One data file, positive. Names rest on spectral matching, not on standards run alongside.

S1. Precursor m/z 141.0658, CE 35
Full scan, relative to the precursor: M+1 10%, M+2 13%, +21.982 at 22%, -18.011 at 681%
56.0494   12 <C3H6N+ loss of C3H3NO2>;
67.0541   14 <C5H7+ loss of CH2N2O2>;
69.0446   16 <C3H5N2+ loss of C3H4O2>;
95.0602   14 <C5H7N2+ loss of CH2O2>;
95.0854   18;
97.0395   52 <C4H5N2O+ loss of C2H4O>;
100.0242   10;
113.0708   12 <C5H9N2O+ loss of CO>;
123.0552   66 <C6H7N2O+ loss of H2O>;
141.0658   100 <C6H9N2O2+ (precursor)>
Result: The ion is C6H9N2O2+. Retention 350 s.

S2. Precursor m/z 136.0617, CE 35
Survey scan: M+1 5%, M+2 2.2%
67.0290   1 <C3H3N2+ loss of C2H3N3>;
91.0542   1;
92.0243   3 <C4H2N3+ loss of CH4N2>;
94.0399   4 <C4H4N3+ loss of CH2N2>;
109.0509   1 <C4H5N4+ loss of HCN>;
119.0353   19 <C5H3N4+ loss of NH3>;
136.0619   100 <C5H6N5+ (precursor)>
Result: Level 2: Adenine | C5H5N5 | [M+H]+ | Nc1ncnc2[nH]cnc12. Belongs to Organoheterocyclic compounds / Imidazopyrimidines. Retention 346 s.

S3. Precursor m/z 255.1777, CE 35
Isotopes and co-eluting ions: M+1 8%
75.0260   97 <C3H7S+ loss of C12H20O>;
81.0698   22 <C6H9+ loss of C9H18OS>;
93.0366   100 <C3H9OS+ loss of C12H18>;
93.0698   13 <C7H9+ loss of C8H18OS>;
111.0805   13 <C7H11O+ loss of C8H16S>;
121.1013   13 <C9H13+ loss of C6H14OS>;
145.0680   14 <C7H13OS+ loss of C8H14>;
159.0836   13 <C8H15OS+ loss of C7H12>;
237.1673   18 <C15H25S+ loss of H2O>;
255.1782   46 <C15H27OS+ (precursor)>
Result: The ion is best explained as C15H27OS+. Retention 349 s.

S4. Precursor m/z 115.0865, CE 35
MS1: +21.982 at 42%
60.0215   4;
62.0238   7;
70.0287   4 <C3H4NO+ loss of C2H7N>;
70.0651   5 <C4H8N+ loss of CH3NO>;
71.0290   37;
71.0603   5 <C3H7N2+ loss of C2H4O>;
72.0278   4;
80.0342   5;
87.0917   100 <C4H11N2+ loss of CO>;
115.0866   25 <C5H11N2O+ (precursor)>
Result: Ion C5H11N2O+, likely [M+H]+ of C5H10N2O; structure open. Retention 348 s.
Ranked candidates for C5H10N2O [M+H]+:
1-piperazinecarboxaldehyde, O=CN1CCNCC1: 31%
none of these: 69%

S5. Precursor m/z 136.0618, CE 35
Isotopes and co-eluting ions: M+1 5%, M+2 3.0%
67.0290   1 <C3H3N2+ loss of C2H3N3>;
82.0399   1 <C3H4N3+ loss of C2H2N2>;
91.0542   1;
92.0242   4 <C4H2N3+ loss of CH4N2>;
94.0399   4 <C4H4N3+ loss of CH2N2>;
109.0508   1 <C4H5N4+ loss of HCN>;
119.0352   21 <C5H3N4+ loss of NH3>;
136.0618   100 <C5H6N5+ (precursor)>
Result: C5H5N5, seen as [M+H]+. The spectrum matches Adenine, Nc1ncnc2[nH]cnc12 (MSI level 2). Stereochemistry is not determined. (Organoheterocyclic compounds / Imidazopyrimidines). Retention 350 s.

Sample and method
Organism or sample type: Homo sapiens
MS platform: Thermo Orbitrap Fusion Lumos Tribrid
Study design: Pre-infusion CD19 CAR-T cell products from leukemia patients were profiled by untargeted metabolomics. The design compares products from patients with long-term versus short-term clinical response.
Clinical group: leukemia
Material: pre-infusion CD19 CAR-T cells
Method: reversed-phase positive mode
Sample: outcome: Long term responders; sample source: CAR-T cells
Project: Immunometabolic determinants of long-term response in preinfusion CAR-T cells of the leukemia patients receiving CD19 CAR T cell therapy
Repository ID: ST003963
